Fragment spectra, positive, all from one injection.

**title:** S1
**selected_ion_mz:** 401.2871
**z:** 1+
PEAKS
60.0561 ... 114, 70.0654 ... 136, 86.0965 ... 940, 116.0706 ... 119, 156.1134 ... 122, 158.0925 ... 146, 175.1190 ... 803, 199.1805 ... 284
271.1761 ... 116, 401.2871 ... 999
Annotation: isoleucylleucylarginine, CCC(C)C(N)C(=O)NC(CC(C)C)C(=O)NC(CCCN=C(N)N)C(=O)O or a close isomer (C18H36N6O4, [M+H]+). Likely class: Polypeptides. tR 0.4 min.
Peaks:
  401.2871 precursor
  271.1761 C12H23N4O3+
  199.1805 C11H23N2O+
  175.1190 C6H15N4O2+
  158.0925 C6H12N3O2+
  156.1134 C7H14N3O+
  116.0706 C5H10NO2+
  86.0965 C5H12N+
  70.0654 C4H8N+
Chance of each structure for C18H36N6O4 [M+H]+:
  leucylleucylarginine, CC(C)CC(N)C(=O)NC(CC(C)C)C(=O)NC(CCCN=C(N)N)C(=O)O (30%)
  isoleucylleucylarginine, CCC(C)C(N)C(=O)NC(CC(C)C)C(=O)NC(CCCN=C(N)N)C(=O)O (4%)
  leucylisoleucylarginine, CCC(C)C(NC(=O)C(N)CC(C)C)C(=O)NC(CCCN=C(N)N)C(=O)O (3%)
  something else (63%)

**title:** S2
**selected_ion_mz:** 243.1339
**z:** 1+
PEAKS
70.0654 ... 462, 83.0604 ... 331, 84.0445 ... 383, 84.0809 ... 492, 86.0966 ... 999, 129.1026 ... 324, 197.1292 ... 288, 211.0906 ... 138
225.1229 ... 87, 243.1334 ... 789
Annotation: The ion is C11H19N2O4+. Likely class: Carboxylic acids and derivatives. tR 0.5 min.
Peaks:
  243.1334 precursor
  225.1229 C11H17N2O3+ loss of H2O
  197.1292 C10H17N2O2+ loss of CH2O2
  129.1026 C6H13N2O+
  86.0966 C5H12N+
  84.0809 C5H10N+
  84.0445 C4H6NO+
  83.0604 C4H7N2+
  70.0654 C4H8N+

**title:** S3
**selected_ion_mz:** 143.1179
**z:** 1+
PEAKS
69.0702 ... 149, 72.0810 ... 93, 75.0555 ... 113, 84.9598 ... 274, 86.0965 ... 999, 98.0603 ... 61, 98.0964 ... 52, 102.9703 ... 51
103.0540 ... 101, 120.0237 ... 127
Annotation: Likely formula C7H14N2O ([M+H]+, ion C7H15N2O+). Likely class: Carboxylic acids and derivatives. tR 0.6 min.
Peaks:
  98.0964 C6H12N+ loss of CH3NO
  98.0603 C5H8NO+ loss of C2H7N
  86.0965 C5H12N+ loss of C2H3NO
  75.0555 C2H7N2O+ loss of C5H8
  72.0810 C4H10N+ loss of C3H5NO
  69.0702 C5H9+ loss of C2H6N2O

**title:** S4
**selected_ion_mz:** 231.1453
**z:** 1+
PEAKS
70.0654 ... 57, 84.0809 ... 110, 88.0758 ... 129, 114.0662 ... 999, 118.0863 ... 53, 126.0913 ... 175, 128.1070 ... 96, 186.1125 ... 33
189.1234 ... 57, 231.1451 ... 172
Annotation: Likely formula C9H18N4O3 ([M+H]+, ion C9H19N4O3+). Likely class: Carboxylic acids and derivatives. tR 0.5 min.
Peaks:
  231.1451 precursor
  189.1234 C8H17N2O3+ loss of CH2N2
  128.1070 C7H14NO+
  126.0913 C7H12NO+
  118.0863 C5H12NO2+
  114.0662 C4H8N3O+
  88.0758 C4H10NO+
  84.0809 C5H10N+
  70.0654 C4H8N+
Chance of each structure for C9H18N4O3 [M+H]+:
  CC(C)C(NC(=O)CN(C)C(=N)N)C(=O)O (30%)
  CC(NC(=N)N)C(=O)NC(C(=O)O)C(C)C (in silico) (7%)
  something else (63%)

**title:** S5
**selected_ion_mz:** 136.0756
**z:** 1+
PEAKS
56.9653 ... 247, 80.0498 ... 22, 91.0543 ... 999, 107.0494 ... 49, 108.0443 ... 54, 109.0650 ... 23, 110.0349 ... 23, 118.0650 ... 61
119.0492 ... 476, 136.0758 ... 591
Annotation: The ion is C8H10NO+. tR 0.6 min.
Peaks:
  136.0758 precursor
  119.0492 C8H7O+ loss of NH3
  118.0650 C8H8N+ loss of H2O
  108.0443 C6H6NO+ loss of C2H4
  107.0494 C7H7O+ loss of CH3N
  91.0543 C7H7+ loss of CH3NO

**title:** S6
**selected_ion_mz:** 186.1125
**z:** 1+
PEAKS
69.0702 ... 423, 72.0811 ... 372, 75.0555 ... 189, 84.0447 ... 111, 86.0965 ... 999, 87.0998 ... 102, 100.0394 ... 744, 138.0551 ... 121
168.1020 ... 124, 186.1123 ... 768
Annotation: The ion is C9H16NO3+. tR 0.6 min.
Peaks:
  186.1123 precursor
  168.1020 C9H14NO2+ loss of H2O
  138.0551 C7H8NO2+ loss of C2H8O
  100.0394 C4H6NO2+ loss of C5H10O
  86.0965 C5H12N+
  84.0447 C4H6NO+
  72.0811 C4H10N+
  69.0702 C5H9+

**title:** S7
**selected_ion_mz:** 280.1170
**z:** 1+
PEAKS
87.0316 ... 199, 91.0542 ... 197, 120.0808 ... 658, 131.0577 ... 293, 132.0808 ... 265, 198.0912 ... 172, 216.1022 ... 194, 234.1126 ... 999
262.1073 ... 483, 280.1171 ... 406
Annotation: The ion is C14H18NO5+. Likely class: Carboxylic acids and derivatives. tR 0.5 min.
Peaks:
  280.1171 precursor
  262.1073 C14H16NO4+ loss of H2O
  234.1126 C13H16NO3+ loss of CH2O2
  216.1022 C13H14NO2+ loss of CH2O2 + H2O
  198.0912 C13H12NO+ loss of CH6O4
  132.0808 C9H10N+
  120.0808 C8H10N+
  91.0542 C7H7+
Chance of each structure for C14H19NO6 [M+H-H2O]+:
  O=C(O)C(Cc1ccccc1)NCC(=O)C(O)C(O)CO (27%)
  O=C(O)C(Cc1ccccc1)NCC1(O)OCC(O)C1O (11%)
  something else (62%)

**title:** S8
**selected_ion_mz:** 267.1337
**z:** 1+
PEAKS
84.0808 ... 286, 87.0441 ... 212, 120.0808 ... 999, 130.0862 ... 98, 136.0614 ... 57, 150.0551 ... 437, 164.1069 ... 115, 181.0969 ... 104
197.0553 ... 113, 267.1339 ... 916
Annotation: Likely formula C13H18N2O4 ([M+H]+, ion C13H19N2O4+). Likely class: Carboxylic acids and derivatives. tR 0.5 min.
Peaks:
  267.1339 precursor
  197.0553 C8H9N2O4+ loss of C5H10
  181.0969 C9H13N2O2+ loss of C4H6O2
  164.1069 C10H14NO+
  150.0551 C8H8NO2+
  136.0614 C4H10NO4+
  130.0862 C6H12NO2+
  120.0808 C8H10N+
  87.0441 C4H7O2+
  84.0808 C5H10N+

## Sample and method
Sample origin: Mus musculus
Acquired on: Q Exactive
Latitude and longitude as deposited: 40.10 N, 107.25 W
Time: day -1
Method: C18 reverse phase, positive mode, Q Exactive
Treatment: vehicle (borate-buffered saline)
Strain: C57BL/6N
Social defeat: SHC
Material: feces
Setting: normal light:dark cycle
Study: ONR Primary - Stool
Tags: GNPS, stool, sleep, metabolomics
